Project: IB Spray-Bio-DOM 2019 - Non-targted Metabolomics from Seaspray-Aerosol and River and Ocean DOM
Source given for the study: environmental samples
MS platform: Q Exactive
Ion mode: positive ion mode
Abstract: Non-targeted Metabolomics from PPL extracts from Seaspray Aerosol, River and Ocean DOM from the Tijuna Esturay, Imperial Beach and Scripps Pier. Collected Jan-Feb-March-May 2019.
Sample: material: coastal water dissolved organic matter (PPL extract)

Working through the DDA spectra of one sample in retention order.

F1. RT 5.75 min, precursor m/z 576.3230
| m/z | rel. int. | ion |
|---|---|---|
| 161.0810 | 11 | C7H13O4+ |
| 147.1016 | 3 |  |
| 144.1020 | 13 |  |
| 133.0860 | 10 |  |
| 117.0547 | 100 | C5H9O3+ |
| 103.0754 | 4 | C5H11O2+ |
| 89.0598 | 16 | C4H9O2+ |
| 87.0441 | 4 |  |
C24H50NO14+; most likely C24H46O14 as [M+NH4]+. No structure assigned.
Structure candidates for C24H46O14 [M+NH4]+, most likely first: O=C(O)CCOCCOCCOCCOCCOCCOCCOCCOCCOCCOCCC(=O)O (24%); COC(=O)COCCOCCOCCOCCOCCOCCOCCOCCOCCOCC(=O)OC (22%); not listed (54%)

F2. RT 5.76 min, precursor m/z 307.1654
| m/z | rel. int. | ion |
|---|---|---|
| 307.1628 | 23 | C16H23N2O4+ precursor |
| 290.1388 | 25 | C16H20NO4+ (loss of NH3) |
| 289.1548 | 100 | C16H21N2O3+ (loss of H2O) |
| 272.1283 | 51 | C16H18NO3+ (loss of H2O + NH3) |
| 244.1335 | 20 | C15H18NO2+ (loss of CH5NO2) |
| 230.1178 | 17 | C14H16NO2+ (loss of C2H7NO2) |
| 164.0707 | 26 | C9H10NO2+ |
| 152.0707 | 11 | C8H10NO2+ |
| 150.0551 | 69 | C8H8NO2+ |
| 140.1071 | 22 | C8H14NO+ |
| 138.0914 | 47 | C8H12NO+ |
| 122.0601 | 41 | C7H8NO+ |
| 108.0444 | 17 | C6H6NO+ |
| 97.0648 | 19 | C6H9O+ |
The ion is C16H23N2O4+.

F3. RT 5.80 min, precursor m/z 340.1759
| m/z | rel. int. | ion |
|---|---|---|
| 340.1768 | 23 | C17H26NO6+ precursor |
| 212.1284 | 9 | C11H18NO3+ |
| 131.0704 | 13 | C6H11O3+ |
| 126.0915 | 100 | C7H12NO+ |
| 117.0912 | 7 | C6H13O2+ |
| 89.0234 | 5 | C3H5O3+ |
| 83.0857 | 32 | C6H11+ |
The ion is C17H26NO6+.

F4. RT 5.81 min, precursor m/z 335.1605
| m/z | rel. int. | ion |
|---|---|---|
| 303.1341 | 47 | C16H19N2O4+ (loss of CH4O) |
| 285.1235 | 14 | C16H17N2O3+ (loss of CH6O2) |
| 259.1443 | 6 | C15H19N2O2+ (loss of C2H4O3) |
| 257.1286 | 100 | C15H17N2O2+ (loss of C2H6O3) |
| 229.1340 | 11 | C14H17N2O+ |
C17H23N2O5+; most likely C17H22N2O5 as [M+H]+. No structure assigned.

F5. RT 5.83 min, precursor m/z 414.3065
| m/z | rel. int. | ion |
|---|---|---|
| 397.2802 | 12 | C19H41O8+ (loss of NH3) |
| 205.1436 | 15 | C10H21O4+ |
| 175.1331 | 12 | C9H19O3+ |
| 161.1174 | 9 | C8H17O3+ |
| 147.1017 | 49 | C7H15O3+ |
| 117.0911 | 38 | C6H13O2+ |
| 117.0547 | 6 | C5H9O3+ |
| 115.0755 | 11 | C6H11O2+ |
| 107.0703 | 5 | C4H11O3+ |
| 103.0754 | 43 | C5H11O2+ |
| 103.0391 | 43 | C4H7O3+ |
| 101.0598 | 6 | C5H9O2+ |
| 89.0598 | 100 | C4H9O2+ |
| 87.0442 | 9 | C4H7O2+ |
C19H44NO8+; most likely C19H40O8 as [M+NH4]+. No structure assigned. Likely class: Organooxygen compounds.

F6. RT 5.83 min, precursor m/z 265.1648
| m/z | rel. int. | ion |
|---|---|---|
| 163.0965 | 24 | C7H15O4+ |
| 147.1016 | 28 | C7H15O3+ |
| 145.1223 | 21 | C8H17O2+ |
| 107.0703 | 5 | C4H11O3+ |
| 103.0753 | 35 | C5H11O2+ |
| 103.0390 | 100 | C4H7O3+ |
| 101.0961 | 12 | C6H13O+ |
| 89.0597 | 67 | C4H9O2+ |
| 87.0442 | 37 | C4H7O2+ |
| 83.0857 | 5 | C6H11+ |
| 77.0599 | 4 | C3H9O2+ |
C12H25O6+; most likely C12H24O6 as [M+H]+. No structure assigned.

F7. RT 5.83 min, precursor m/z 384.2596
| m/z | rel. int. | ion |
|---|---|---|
| 367.2331 | 4 |  |
| 175.1331 | 3 |  |
| 175.0967 | 7 | C8H15O4+ |
| 131.0704 | 22 | C6H11O3+ |
| 117.0911 | 10 | C6H13O2+ |
| 117.0547 | 100 | C5H9O3+ |
| 103.0390 | 5 | C4H7O3+ |
| 101.0598 | 4 |  |
C17H38NO8+; most likely C17H34O8 as [M+NH4]+. No structure assigned.

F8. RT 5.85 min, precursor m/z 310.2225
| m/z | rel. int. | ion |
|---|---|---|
| 310.2239 | 36 | C14H32NO6+ precursor |
| 292.1563 | 14 |  |
| 265.1649 | 74 | C12H25O6+ (loss of C2H7N) |
| 209.1020 | 15 | C8H17O6+ |
| 165.1123 | 15 | C7H17O4+ |
| 163.0967 | 57 | C7H15O4+ |
| 147.1017 | 76 | C7H15O3+ |
| 145.1224 | 53 | C8H17O2+ |
| 145.0861 | 100 | C7H13O3+ |
| 131.0704 | 33 | C6H11O3+ |
| 103.0754 | 39 | C5H11O2+ |
| 103.0391 | 72 | C4H7O3+ |
| 89.0598 | 50 | C4H9O2+ |
| 87.0442 | 36 | C4H7O2+ |
The ion is C14H32NO6+.

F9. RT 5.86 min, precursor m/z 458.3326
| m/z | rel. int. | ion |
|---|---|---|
| 441.3064 | 32 | C21H45O9+ (loss of NH3) |
| 249.1699 | 18 | C12H25O5+ |
| 191.1279 | 45 | C9H19O4+ |
| 173.1174 | 41 | C9H17O3+ |
| 147.1016 | 39 | C7H15O3+ |
| 133.0860 | 100 |  |
| 117.0910 | 40 | C6H13O2+ |
| 117.0547 | 28 | C5H9O3+ |
| 115.0754 | 56 | C6H11O2+ |
| 113.0597 | 22 | C6H9O2+ |
| 103.0754 | 65 | C5H11O2+ |
| 99.0804 | 19 | C6H11O+ |
| 89.0598 | 67 | C4H9O2+ |
| 75.0443 | 43 | C3H7O2+ |
C21H48NO9+; most likely C21H44O9 as [M+NH4]+. No structure assigned. Likely class: Organooxygen compounds.

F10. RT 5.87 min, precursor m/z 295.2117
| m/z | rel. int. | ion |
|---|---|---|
| 295.2124 | 4 | C14H31O6+ precursor |
| 277.1510 | 5 |  |
| 231.1378 | 4 |  |
| 177.1122 | 5 | C8H17O4+ |
| 145.1224 | 11 | C8H17O2+ |
| 133.0860 | 30 |  |
| 101.0961 | 13 | C6H13O+ |
| 89.0598 | 100 | C4H9O2+ |
| 83.0857 | 5 | C6H11+ |
The ion is C14H31O6+. Likely class: Organooxygen compounds.

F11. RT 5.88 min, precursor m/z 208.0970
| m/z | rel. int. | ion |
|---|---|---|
| 208.0968 | 23 | C11H14NO3+ precursor |
| 180.1019 | 52 | C10H14NO2+ (loss of CO) |
| 162.0913 | 22 | C10H12NO+ (loss of CH2O2) |
| 150.0914 | 25 | C9H12NO+ (loss of C2H2O2) |
| 148.0756 | 17 | C9H10NO+ (loss of C2H4O2) |
| 134.0963 | 7 | C9H12N+ (loss of C2H2O3) |
| 122.0600 | 36 | C7H8NO+ (loss of C4H6O2) |
| 120.0808 | 45 | C8H10N+ (loss of C3H4O3) |
| 108.0443 | 100 | C6H6NO+ |
| 101.0597 | 61 | C5H9O2+ |
| 94.0652 | 7 | C6H8N+ |
| 84.9598 | 4 |  |
| 83.0493 | 11 | C5H7O+ |
| 80.0496 | 24 | C5H6N+ |
The ion is C11H14NO3+.
Structure candidates, most likely first: 5-[2-formyl-5-(hydroxymethyl)pyrrol-1-yl]pentanoic acid, O=Cc1ccc(CO)n1CCCCC(=O)O as [M+H-H2O]+ (in silico) (6%); CC(C)C1C(=O)OCc2ccc(C=O)n21 as [M+H]+ (6%); CC(CC(=O)O)Cn1c(C=O)ccc1CO as [M+H-H2O]+ (in silico) (3%); not listed (85%)

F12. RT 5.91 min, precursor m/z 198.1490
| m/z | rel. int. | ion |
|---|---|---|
| 198.1487 | 15 | C11H20NO2+ precursor |
| 139.0630 | 4 |  |
| 126.0914 | 100 | C7H12NO+ (loss of C4H8O) |
| 121.0523 | 4 |  |
| 83.0857 | 37 | C6H11+ |
The ion is C11H20NO2+.

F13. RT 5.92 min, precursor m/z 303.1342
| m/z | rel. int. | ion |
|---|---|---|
| 303.1333 | 17 | C16H19N2O4+ precursor |
| 285.1236 | 64 | C16H17N2O3+ (loss of H2O) |
| 257.1287 | 100 | C15H17N2O2+ (loss of CH2O2) |
| 243.1134 | 17 | C14H15N2O2+ (loss of C2H4O2) |
| 229.1340 | 18 | C14H17N2O+ (loss of C2H2O3) |
| 229.1006 | 3 |  |
| 219.0225 | 11 |  |
| 212.1072 | 4 | C14H14NO+ (loss of C2H5NO3) |
The ion is C16H19N2O4+.

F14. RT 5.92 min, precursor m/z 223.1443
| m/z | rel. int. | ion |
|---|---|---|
| 223.1442 | 100 | C12H19N2O2+ precursor |
| 206.1176 | 2 | C12H16NO2+ (loss of NH3) |
| 205.1359 | 2 |  |
| 178.1226 | 9 | C11H16NO+ (loss of CH3NO) |
| 150.0913 | 11 | C9H12NO+ (loss of C3H7NO) |
| 136.0757 | 8 | C8H10NO+ (loss of C4H9NO) |
| 126.0913 | 24 | C7H12NO+ (loss of C5H7NO) |
| 125.0709 | 1 | C6H9N2O+ (loss of C6H10O) |
| 122.0600 | 1 | C7H8NO+ |
| 109.1011 | 1 | C8H13+ |
| 108.0807 | 1 | C7H10N+ |
| 98.0600 | 20 | C5H8NO+ |
| 96.0443 | 8 | C5H6NO+ |
| 83.0856 | 10 | C6H11+ |
The ion is C12H19N2O2+.

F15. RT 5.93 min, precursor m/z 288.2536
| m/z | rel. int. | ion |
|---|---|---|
| 288.2535 | 100 | C16H34NO3+ precursor |
| 270.2430 | 45 | C16H32NO2+ (loss of H2O) |
| 253.1435 | 1 |  |
| 235.1333 | 1 |  |
| 104.0707 | 16 | C4H10NO2+ |
| 99.0441 | 2 |  |
| 97.1013 | 2 | C7H13+ |
| 83.0857 | 2 | C6H11+ |
C16H34NO3+; most likely C16H33NO3 as [M+H]+. No structure assigned.
Structure candidates for C16H33NO3 [M+H]+, most likely first: carboxymethyl-(2-hydroxydodecyl)-dimethylazanium, CCCCCCCCCCC(O)C[N+](C)(C)CC(=O)[O-] (30%); not listed (70%)

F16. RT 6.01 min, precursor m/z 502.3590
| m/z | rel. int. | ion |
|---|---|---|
| 205.1435 | 9 | C10H21O4+ |
| 191.1281 | 12 | C9H19O4+ |
| 177.1124 | 10 | C8H17O4+ |
| 161.1174 | 10 | C8H17O3+ |
| 147.1017 | 48 | C7H15O3+ |
| 133.0860 | 37 |  |
| 131.0704 | 11 | C6H11O3+ |
| 117.0910 | 9 | C6H13O2+ |
| 117.0547 | 38 | C5H9O3+ |
| 103.0755 | 57 | C5H11O2+ |
| 101.0598 | 16 | C5H9O2+ |
| 89.0598 | 100 | C4H9O2+ |
| 87.0442 | 13 | C4H7O2+ |
| 83.0494 | 13 | C5H7O+ |
C23H52NO10+; most likely C23H48O10 as [M+NH4]+. No structure assigned. Likely class: Organooxygen compounds.

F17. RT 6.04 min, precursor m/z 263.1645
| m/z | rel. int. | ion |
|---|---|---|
| 263.1640 | 89 | C16H23O3+ precursor |
| 245.1536 | 68 | C16H21O2+ (loss of H2O) |
| 245.1173 | 49 |  |
| 245.0805 | 18 |  |
| 217.1585 | 58 | C15H21O+ (loss of CH2O2) |
| 217.1230 | 53 | C14H17O2+ (loss of C2H6O) |
| 203.1428 | 19 | C14H19O+ (loss of C2H4O2) |
| 203.1066 | 100 | C13H15O2+ (loss of C3H8O) |
| 203.0707 | 16 |  |
| 199.1118 | 21 | C14H15O+ (loss of C2H8O2) |
| 187.1119 | 17 | C13H15O+ (loss of C3H8O2) |
| 171.1168 | 22 | C13H15+ (loss of C3H8O3) |
| 161.1326 | 25 | C12H17+ |
| 147.0805 | 44 | C10H11O+ |
The ion is C16H23O3+.

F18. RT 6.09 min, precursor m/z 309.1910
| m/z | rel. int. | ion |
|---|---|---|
| 291.1595 | 9 |  |
| 273.1493 | 6 |  |
| 245.1541 | 7 |  |
| 147.1018 | 7 | C7H15O3+ |
| 145.1224 | 13 | C8H17O2+ |
| 133.0860 | 10 |  |
| 121.0861 | 8 | C5H13O3+ |
| 117.0911 | 7 | C6H13O2+ |
| 103.0754 | 72 | C5H11O2+ |
| 103.0391 | 100 | C4H7O3+ |
| 101.0962 | 18 | C6H13O+ |
| 89.0598 | 49 | C4H9O2+ |
| 87.0442 | 16 | C4H7O2+ |
| 81.0700 | 7 | C6H9+ |
C14H29O7+; most likely C14H28O7 as [M+H]+. No structure assigned.

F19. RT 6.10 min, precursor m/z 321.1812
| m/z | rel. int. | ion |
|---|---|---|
| 303.1688 | 35 |  |
| 293.1862 | 10 | C16H25N2O3+ (loss of CO) |
| 285.1525 | 7 |  |
| 275.1760 | 42 | C16H23N2O2+ (loss of CH2O2) |
| 257.1535 | 8 |  |
| 233.1669 | 7 |  |
| 196.0969 | 34 | C10H14NO3+ |
| 178.0864 | 60 | C10H12NO2+ |
| 168.1021 | 100 | C9H14NO2+ |
| 150.0915 | 81 | C9H12NO+ |
| 136.0758 | 18 | C8H10NO+ |
| 126.0914 | 41 | C7H12NO+ |
| 108.0808 | 57 | C7H10N+ |
| 83.0857 | 18 | C6H11+ |
The ion is C17H25N2O4+.

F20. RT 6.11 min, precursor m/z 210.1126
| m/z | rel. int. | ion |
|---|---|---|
| 210.1123 | 9 | C11H16NO3+ precursor |
| 192.1014 | 8 | C11H14NO2+ (loss of H2O) |
| 182.1176 | 10 | C10H16NO2+ (loss of CO) |
| 168.1019 | 3 |  |
| 164.1071 | 85 | C10H14NO+ (loss of CH2O2) |
| 150.0915 | 100 | C9H12NO+ (loss of C2H4O2) |
| 136.1120 | 4 |  |
| 124.0758 | 11 | C7H10NO+ (loss of C4H6O2) |
| 120.0809 | 5 | C8H10N+ (loss of C3H6O3) |
| 108.0810 | 4 | C7H10N+ |
| 106.0653 | 4 | C7H8N+ |
| 98.0002 | 4 |  |
The ion is C11H16NO3+.

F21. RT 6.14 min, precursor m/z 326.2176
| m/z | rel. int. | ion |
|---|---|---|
| 309.1973 | 17 |  |
| 309.1330 | 15 |  |
| 308.1883 | 13 |  |
| 291.1595 | 19 |  |
| 291.1231 | 17 |  |
| 263.1275 | 14 |  |
| 145.1222 | 25 | C8H17O2+ |
| 131.0702 | 22 | C6H11O3+ |
| 117.0547 | 16 | C5H9O3+ |
| 103.0754 | 95 | C5H11O2+ |
| 103.0390 | 100 | C4H7O3+ |
| 101.0961 | 19 | C6H13O+ |
| 89.0598 | 46 | C4H9O2+ |
| 87.0441 | 14 | C4H7O2+ |
C14H32NO7+; most likely C14H28O7 as [M+NH4]+. No structure assigned.
Structure candidates for C14H28O7 [M+NH4]+, most likely first: 2-[2-[2-[2-(2-butoxyethoxy)ethoxy]ethoxy]ethoxy]acetic acid, CCCCOCCOCCOCCOCCOCC(=O)O (46%); not listed (54%)

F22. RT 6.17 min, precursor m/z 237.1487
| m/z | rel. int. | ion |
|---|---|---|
| 237.1485 | 100 | C14H21O3+ precursor |
| 219.1379 | 31 | C14H19O2+ (loss of H2O) |
| 191.1428 | 16 | C13H19O+ (loss of CH2O2) |
| 181.0860 | 12 |  |
| 177.1273 | 21 | C12H17O+ (loss of C2H4O2) |
| 173.1326 | 16 | C13H17+ (loss of CH2O2 + H2O) |
| 163.0755 | 12 | C10H11O2+ (loss of C4H10O) |
| 159.1169 | 36 | C12H15+ (loss of C2H6O3) |
| 145.1013 | 14 | C11H13+ (loss of C3H8O3) |
| 135.0805 | 16 | C9H11O+ |
| 131.0855 | 13 | C10H11+ |
| 119.0856 | 13 | C9H11+ |
| 107.0856 | 14 | C8H11+ |
| 93.0699 | 13 | C7H9+ |
Level 3: related to the [M+H]+ ion of parthenolide, C=C1C(=O)OC2C1CCC(C)=CCCC1(C)OC21, with -C (-12.0000 Da). Formula C14H20O3, [M+H]+. Treat the relationship as a lead only.

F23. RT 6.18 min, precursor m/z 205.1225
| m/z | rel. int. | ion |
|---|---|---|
| 205.1224 | 16 | C13H17O2+ precursor |
| 177.0910 | 11 | C11H13O2+ (loss of C2H4) |
| 163.0754 | 100 | C10H11O2+ (loss of C3H6) |
| 159.1169 | 66 | C12H15+ (loss of CH2O2) |
| 145.1012 | 3 |  |
| 131.0855 | 7 | C10H11+ (loss of C3H6O2) |
| 119.0856 | 13 | C9H11+ (loss of C4H6O2) |
| 117.0699 | 24 | C9H9+ (loss of C4H8O2) |
| 107.0491 | 38 | C7H7O+ (loss of C6H10O) |
| 105.0699 | 5 | C8H9+ |
| 91.0542 | 7 | C7H7+ |
The ion is C13H17O2+.

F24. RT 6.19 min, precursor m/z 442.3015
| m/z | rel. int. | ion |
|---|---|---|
| 407.2638 | 12 | C20H39O8+ (loss of H2O + NH3) |
| 231.1593 | 7 | C12H23O4+ |
| 175.0968 | 8 | C8H15O4+ |
| 169.1224 | 50 | C10H17O2+ |
| 133.0860 | 14 |  |
| 131.0704 | 97 | C6H11O3+ |
| 125.0962 | 20 | C8H13O+ |
| 117.0910 | 8 | C6H13O2+ |
| 117.0547 | 100 | C5H9O3+ |
| 103.0754 | 23 | C5H11O2+ |
| 103.0390 | 50 | C4H7O3+ |
| 97.1013 | 11 | C7H13+ |
| 89.0598 | 24 | C4H9O2+ |
| 87.0442 | 7 | C4H7O2+ |
C20H44NO9+; most likely C20H40O9 as [M+NH4]+. No structure assigned.

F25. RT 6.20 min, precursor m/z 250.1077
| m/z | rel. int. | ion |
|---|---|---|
| 250.1081 | 100 | C13H16NO4+ precursor |
| 232.1330 | 34 |  |
| 222.1127 | 96 | C12H16NO3+ (loss of CO) |
| 204.1372 | 18 |  |
| 204.1013 | 22 | C12H14NO2+ (loss of CH2O2) |
| 190.0860 | 61 | C11H12NO2+ (loss of C2H4O2) |
| 176.1065 | 35 | C11H14NO+ (loss of C2H2O3) |
| 174.0910 | 17 | C11H12NO+ (loss of C2H4O3) |
| 172.0755 | 21 | C11H10NO+ (loss of C2H6O3) |
| 162.0904 | 19 |  |
| 146.0964 | 66 | C10H12N+ |
| 144.0808 | 64 | C10H10N+ |
| 117.0547 | 24 | C5H9O3+ |
| 115.0754 | 19 | C6H11O2+ |
The ion is C13H16NO4+.

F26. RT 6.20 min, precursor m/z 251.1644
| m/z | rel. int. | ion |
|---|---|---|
| 251.1646 | 92 | C15H23O3+ precursor |
| 233.1539 | 100 | C15H21O2+ (loss of H2O) |
| 233.1177 | 77 |  |
| 205.1226 | 91 | C13H17O2+ (loss of C2H6O) |
| 187.1482 | 49 | C14H19+ (loss of CH2O2 + H2O) |
| 187.1120 | 50 | C13H15O+ (loss of C2H8O2) |
| 173.1326 | 50 | C13H17+ (loss of C2H6O3) |
| 163.1117 | 49 | C11H15O+ (loss of C4H8O2) |
| 159.1170 | 65 | C12H15+ (loss of C3H8O3) |
| 145.1013 | 65 | C11H13+ |
| 131.0856 | 52 | C10H11+ |
| 107.0856 | 50 | C8H11+ |
| 105.0700 | 50 | C8H9+ |
| 93.0699 | 51 | C7H9+ |
C15H23O3+; most likely C15H22O3 as [M+H]+. No structure assigned.

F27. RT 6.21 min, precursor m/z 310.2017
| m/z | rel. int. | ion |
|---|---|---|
| 310.2051 | 43 | C17H28NO4+ precursor |
| 292.1258 | 6 |  |
| 275.1308 | 4 |  |
| 251.1283 | 18 | C14H19O4+ (loss of C3H9N) |
| 167.1068 | 5 | C10H15O2+ |
| 149.0963 | 11 | C10H13O+ |
| 121.1013 | 11 | C9H13+ |
| 115.0755 | 9 | C6H11O2+ |
| 107.0857 | 4 |  |
| 101.0598 | 40 | C5H9O2+ |
| 93.0700 | 7 | C7H9+ |
| 85.0286 | 100 | C4H5O2+ |
| 81.0700 | 6 | C6H9+ |
| 79.0545 | 5 | C6H7+ |
Lipid: CAR 10:3 (C17H27NO4, [M+H]+).

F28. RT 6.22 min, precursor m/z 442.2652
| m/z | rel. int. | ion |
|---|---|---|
| 175.0969 | 7 | C8H15O4+ |
| 169.1224 | 10 | C10H17O2+ |
| 161.0812 | 4 | C7H13O4+ |
| 141.1107 | 5 |  |
| 140.1071 | 8 |  |
| 133.0859 | 4 |  |
| 131.0704 | 61 | C6H11O3+ |
| 125.0963 | 4 |  |
| 117.0911 | 9 | C6H13O2+ |
| 117.0547 | 100 | C5H9O3+ |
| 103.0754 | 16 | C5H11O2+ |
| 103.0391 | 12 | C4H7O3+ |
| 101.0598 | 6 | C5H9O2+ |
| 89.0598 | 7 | C4H9O2+ |
C19H40NO10+; most likely C19H36O10 as [M+NH4]+. No structure assigned.

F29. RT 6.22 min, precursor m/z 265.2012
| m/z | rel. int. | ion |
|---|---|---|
| 265.2031 | 8 | C13H29O5+ precursor |
| 247.1713 | 6 |  |
| 247.1353 | 8 |  |
| 219.1380 | 7 |  |
| 201.1276 | 5 |  |
| 189.1485 | 11 | C10H21O3+ (loss of C3H8O2) |
| 145.1224 | 17 | C8H17O2+ |
| 133.0860 | 11 |  |
| 117.0910 | 6 | C6H13O2+ |
| 103.0754 | 10 | C5H11O2+ |
| 101.0962 | 54 | C6H13O+ |
| 89.0598 | 100 | C4H9O2+ |
| 87.0442 | 9 | C4H7O2+ |
| 83.0857 | 19 | C6H11+ |
C13H29O5+; most likely C13H28O5 as [M+H]+. No structure assigned. Likely class: Organooxygen compounds.

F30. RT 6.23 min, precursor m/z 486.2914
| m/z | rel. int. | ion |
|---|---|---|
| 219.1228 | 4 | C10H19O5+ |
| 175.0966 | 7 | C8H15O4+ |
| 147.1017 | 10 | C7H15O3+ |
| 133.0861 | 4 |  |
| 131.0704 | 65 | C6H11O3+ |
| 127.0754 | 6 | C7H11O2+ |
| 117.0547 | 100 | C5H9O3+ |
| 103.0754 | 18 | C5H11O2+ |
| 103.0391 | 12 | C4H7O3+ |
| 101.0599 | 7 | C5H9O2+ |
| 89.0598 | 15 | C4H9O2+ |
| 87.0442 | 7 | C4H7O2+ |
| 83.0493 | 7 | C5H7O+ |
| 81.0702 | 3 |  |
C21H44NO11+; most likely C21H40O11 as [M+NH4]+. No structure assigned. Likely class: Carboxylic acids and derivatives.
Structure candidates for C21H40O11 [M+NH4]+, most likely first: CCOC(=O)CCOCCOCCOCCOCCOCCOCCOCCC(=O)OC (5%); COC(=O)COCCOCCOCCOCCOCCOCCOCC(=O)OC(C)(C)C (5%); not listed (90%)

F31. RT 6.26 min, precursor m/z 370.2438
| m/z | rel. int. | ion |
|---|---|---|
| 353.2175 | 14 | C16H33O8+ (loss of NH3) |
| 297.1547 | 5 | C12H25O8+ (loss of C4H11N) |
| 253.1647 | 5 | C11H25O6+ |
| 189.1486 | 9 | C10H21O3+ |
| 147.1016 | 30 | C7H15O3+ |
| 147.0653 | 11 | C6H11O4+ |
| 145.1224 | 35 | C8H17O2+ |
| 133.0860 | 10 |  |
| 131.0703 | 7 | C6H11O3+ |
| 103.0754 | 31 | C5H11O2+ |
| 103.0390 | 100 | C4H7O3+ |
| 101.0962 | 16 | C6H13O+ |
| 89.0598 | 59 | C4H9O2+ |
| 87.0442 | 14 | C4H7O2+ |
C16H36NO8+; most likely C16H32O8 as [M+NH4]+. No structure assigned.
Structure candidates for C16H32O8 [M+NH4]+, most likely first: CCCCOCCOCCOCCOCCOCCOCC(=O)O (43%); not listed (57%)

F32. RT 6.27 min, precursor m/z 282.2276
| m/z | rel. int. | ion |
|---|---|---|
| 265.2011 | 58 | C13H29O5+ (loss of NH3) |
| 264.1628 | 9 |  |
| 247.1335 | 12 |  |
| 189.1487 | 41 | C10H21O3+ (loss of C3H11NO2) |
| 151.0756 | 8 |  |
| 147.1014 | 7 | C7H15O3+ |
| 145.1225 | 37 | C8H17O2+ |
| 133.0860 | 15 |  |
| 117.0910 | 9 | C6H13O2+ |
| 103.0754 | 15 | C5H11O2+ |
| 101.0962 | 79 | C6H13O+ |
| 89.0598 | 100 | C4H9O2+ |
| 87.0442 | 12 | C4H7O2+ |
| 83.0857 | 22 | C6H11+ |
C13H32NO5+; most likely C13H28O5 as [M+NH4]+. No structure assigned.
Structure candidates for C13H28O5 [M+NH4]+, most likely first: 1-[2-[2-(2-butoxyethoxy)ethoxy]ethoxy]propan-2-ol, CCCCOCCOCCOCCOCC(C)O (18%); 3-[2-[2-(2-butoxyethoxy)ethoxy]ethoxy]propan-1-ol, CCCCOCCOCCOCCOCCCO (in silico) (5%); not listed (77%)

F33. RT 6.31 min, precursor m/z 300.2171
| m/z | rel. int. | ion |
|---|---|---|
| 300.2181 | 46 | C16H30NO4+ precursor |
| 241.1436 | 17 | C13H21O4+ (loss of C3H9N) |
| 171.0653 | 4 | C8H11O4+ |
| 139.1118 | 18 | C9H15O+ |
| 111.1169 | 11 | C8H15+ |
| 85.0285 | 100 | C4H5O2+ |
Lipid: CAR 9:1 (C16H29NO4, [M+H]+). The chain is known only by its carbons and double bonds.
